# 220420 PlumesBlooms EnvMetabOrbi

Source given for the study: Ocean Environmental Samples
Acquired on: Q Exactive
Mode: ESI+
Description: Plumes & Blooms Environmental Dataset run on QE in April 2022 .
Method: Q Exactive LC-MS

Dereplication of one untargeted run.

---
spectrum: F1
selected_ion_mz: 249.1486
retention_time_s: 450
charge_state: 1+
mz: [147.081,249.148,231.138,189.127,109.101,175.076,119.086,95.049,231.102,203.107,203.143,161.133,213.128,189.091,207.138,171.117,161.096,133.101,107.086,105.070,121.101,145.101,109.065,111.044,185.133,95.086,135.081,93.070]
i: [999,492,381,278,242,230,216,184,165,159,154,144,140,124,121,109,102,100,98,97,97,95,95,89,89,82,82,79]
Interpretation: Ion formula C15H21O3+; adduct and structure open.
Fragment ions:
- 249.148: precursor
- 231.138: C15H19O2+ loss of H2O
- 213.128: C15H17O+ loss of 2 H2O
- 207.138: C13H19O2+ loss of C2H2O
- 203.143: C14H19O+ loss of CH2O2
- 203.107: C13H15O2+ loss of C2H6O
- 189.127: C13H17O+ loss of C2H4O2
- 189.091: C12H13O2+ loss of C3H8O
- 185.133: C14H17+ loss of CH2O2 + H2O
- 175.076: C11H11O2+ loss of C4H10O
- 171.117: C13H15+ loss of C2H6O3
- 161.133: C12H17+ loss of C3H4O3
- 161.096: C11H13O+ loss of C4H8O2
- 147.081: C10H11O+ loss of C5H10O2
- 145.101: C11H13+ loss of C4H8O3
- 135.081: C9H11O+ loss of C6H10O2
- 133.101: C10H13+ loss of C5H8O3
- 121.101: C9H13+ loss of C6H8O3
- 119.086: C9H11+ loss of C6H10O3
- 111.044: C6H7O2+ loss of C9H14O
- 109.101: C8H13+ loss of C7H8O3
- 109.065: C7H9O+ loss of C8H12O2
- 107.086: C8H11+ loss of C7H10O3
- 105.070: C8H9+ loss of C7H12O3
- 95.086: C7H11+ loss of C8H10O3
- 95.049: C6H7O+ loss of C9H14O2
- 93.070: C7H9+ loss of C8H12O3

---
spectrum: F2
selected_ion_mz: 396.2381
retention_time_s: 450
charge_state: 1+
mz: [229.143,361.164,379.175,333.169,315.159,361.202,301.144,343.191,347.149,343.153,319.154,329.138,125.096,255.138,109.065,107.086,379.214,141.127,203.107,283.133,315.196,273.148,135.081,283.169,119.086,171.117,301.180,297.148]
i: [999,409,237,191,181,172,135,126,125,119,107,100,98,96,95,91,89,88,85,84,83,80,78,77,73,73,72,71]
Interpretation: Ion C21H34NO6+, likely [M+NH4]+ of C21H30O6; structure open.
Fragment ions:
- 361.202: C21H29O5+ loss of H2O + NH3
- 343.191: C21H27O4+ loss of 2 H2O + NH3
- 333.169: C19H25O5+ loss of C2H9NO
- 319.154: C18H23O5+ loss of C3H11NO
- 315.196: C20H27O3+ loss of CH7NO3
- 315.159: C19H23O4+ loss of C2H11NO2
- 301.180: C19H25O3+ loss of C2H9NO3
- 301.144: C18H21O4+ loss of C3H13NO2
- 297.148: C19H21O3+ loss of C2H13NO3
- 283.169: C19H23O2+ loss of C2H11NO4
- 283.133: C18H19O3+ loss of C3H15NO3
- 229.143: C12H21O4+ loss of C9H13NO2
- 203.107: C13H15O2+ loss of C8H19NO4
- 171.117: C13H15+
- 141.127: C9H17O+
- 135.081: C9H11O+
- 125.096: C8H13O+
- 119.086: C9H11+
- 109.065: C7H9O+
- 107.086: C8H11+

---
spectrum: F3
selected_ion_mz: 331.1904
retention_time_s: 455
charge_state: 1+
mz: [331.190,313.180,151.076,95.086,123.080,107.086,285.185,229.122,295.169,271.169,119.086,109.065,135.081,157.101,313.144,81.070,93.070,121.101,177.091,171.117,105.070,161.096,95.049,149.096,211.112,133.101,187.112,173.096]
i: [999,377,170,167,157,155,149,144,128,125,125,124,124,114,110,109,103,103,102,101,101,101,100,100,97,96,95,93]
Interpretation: Ion formula C20H27O4+; adduct and structure open.
Fragment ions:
- 331.190: precursor
- 313.180: C20H25O3+ loss of H2O
- 295.169: C20H23O2+ loss of 2 H2O
- 285.185: C19H25O2+ loss of CH2O2
- 271.169: C18H23O2+ loss of C2H4O2
- 229.122: C15H17O2+ loss of C5H10O2
- 211.112: C15H15O+ loss of C5H12O3
- 187.112: C13H15O+ loss of C7H12O3
- 177.091: C11H13O2+ loss of C9H14O2
- 173.096: C12H13O+ loss of C8H14O3
- 171.117: C13H15+ loss of C7H12O4
- 161.096: C11H13O+ loss of C9H14O3
- 157.101: C12H13+ loss of C8H14O4
- 151.076: C9H11O2+ loss of C11H16O2
- 149.096: C10H13O+ loss of C10H14O3
- 135.081: C9H11O+ loss of C11H16O3
- 133.101: C10H13+ loss of C10H14O4
- 123.080: C8H11O+
- 121.101: C9H13+
- 119.086: C9H11+
- 109.065: C7H9O+
- 107.086: C8H11+
- 105.070: C8H9+
- 95.086: C7H11+
- 95.049: C6H7O+
- 93.070: C7H9+
- 81.070: C6H9+
